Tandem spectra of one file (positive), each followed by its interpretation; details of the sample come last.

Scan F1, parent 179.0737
162.092 Th, 4.81
161.096 Th, 14.33
136.088 Th, 4.37
133.101 Th, 4.24
117.055 Th, 100.00 "C5H9O3+"
99.044 Th, 7.15 "C5H7O2+"
89.023 Th, 5.41 "C3H5O3+"
85.029 Th, 10.52 "C4H5O2+"
Assignment: Composition C7H15O3S+; not identified further. Observed at 39 s.

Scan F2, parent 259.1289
259.129 Th, 100.00 "C11H19N2O5+ precursor"
244.106 Th, 20.91 "C10H16N2O5+•"
241.118 Th, 1.27 "C11H17N2O4+"
223.108 Th, 3.95 "C11H15N2O3+"
213.087 Th, 5.76 "C9H13N2O4+"
212.079 Th, 2.42 "C9H12N2O4+•"
211.108 Th, 1.25 "C10H15N2O3+"
199.108 Th, 1.20 "C9H15N2O3+"
185.092 Th, 2.75 "C8H13N2O3+"
184.084 Th, 10.53 "C8H12N2O3+•"
170.081 Th, 1.19 "C8H12NO3+"
151.087 Th, 1.13 "C8H11N2O+"
Assignment: C11H19N2O5+; most likely C11H18N2O5 as [M+H]+. No structure assigned. Observed at 54 s.
Chance of each structure for C11H18N2O5 [M+H]+: aplysiapalythine C, CN=C1CC(O)(CO)CC(NCC(=O)O)=C1OC 0.29; COC1=C(NC=C(O)CO)CC(O)(CO)CC1=N (in silico) 0.06; other 0.65

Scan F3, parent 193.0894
131.070 Th, 100.00 "C6H11O3+"
120.053 Th, 15.48
119.049 Th, 8.80
113.060 Th, 6.76 "C6H9O2+"
103.039 Th, 14.94 "C4H7O3+"
99.044 Th, 6.05 "C5H7O2+"
Assignment: Best ion formula, uncertain: C8H17O3S+. Observed at 55 s.

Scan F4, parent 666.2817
309.118 Th, 38.35 "C12H21O9+"
265.093 Th, 9.42 "C10H17O8+"
229.071 Th, 13.15 "C10H13O6+"
223.060 Th, 4.96 "C11H11O5+"
211.060 Th, 54.88 "C10H11O5+"
191.091 Th, 16.38 "C8H15O5+"
177.076 Th, 13.39 "C7H13O5+"
173.081 Th, 27.32 "C8H13O4+"
169.050 Th, 5.16 "C8H9O4+"
159.065 Th, 83.84 "C7H11O4+"
157.050 Th, 5.56 "C7H9O4+"
145.050 Th, 31.45 "C6H9O4+"
139.039 Th, 5.67 "C7H7O3+"
127.039 Th, 37.23 "C6H7O3+"
115.039 Th, 42.80 "C5H7O3+"
113.060 Th, 6.68 "C6H9O2+"
111.044 Th, 9.05 "C6H7O2+"
99.044 Th, 70.41 "C5H7O2+"
97.029 Th, 100.00 "C5H5O2+"
87.044 Th, 79.05 "C4H7O2+"
85.029 Th, 37.01 "C4H5O2+"
75.044 Th, 5.39 "C3H7O2+"
Assignment: C25H48NO19+; most likely C25H44O19 as [M+NH4]+. No structure assigned. Likely class: Organooxygen compounds. Observed at 76 s.

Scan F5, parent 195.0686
195.071 Th, 8.88
177.101 Th, 4.01
177.058 Th, 45.02 "C7H13O3S+"
163.042 Th, 17.04 "C6H11O3S+"
145.032 Th, 21.95 "C6H9O2S+"
133.086 Th, 22.60 "C6H13O3+"
131.070 Th, 40.19 "C6H11O3+"
113.060 Th, 45.75 "C6H9O2+"
107.070 Th, 5.21 "C4H11O3+"
103.039 Th, 6.73 "C4H7O3+"
99.044 Th, 4.69 "C5H7O2+"
89.060 Th, 78.37 "C4H9O2+"
81.034 Th, 100.00 "C5H5O+"
Assignment: C7H15O4S+; most likely C7H14O4S as [M+H]+. No structure assigned. Observed at 81 s.

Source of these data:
MS platform: Q Exactive
Study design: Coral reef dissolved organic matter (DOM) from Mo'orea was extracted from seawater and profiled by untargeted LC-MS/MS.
Method: Q Exactive LC-MS/MS, PPL extract
Run type: standard
Study: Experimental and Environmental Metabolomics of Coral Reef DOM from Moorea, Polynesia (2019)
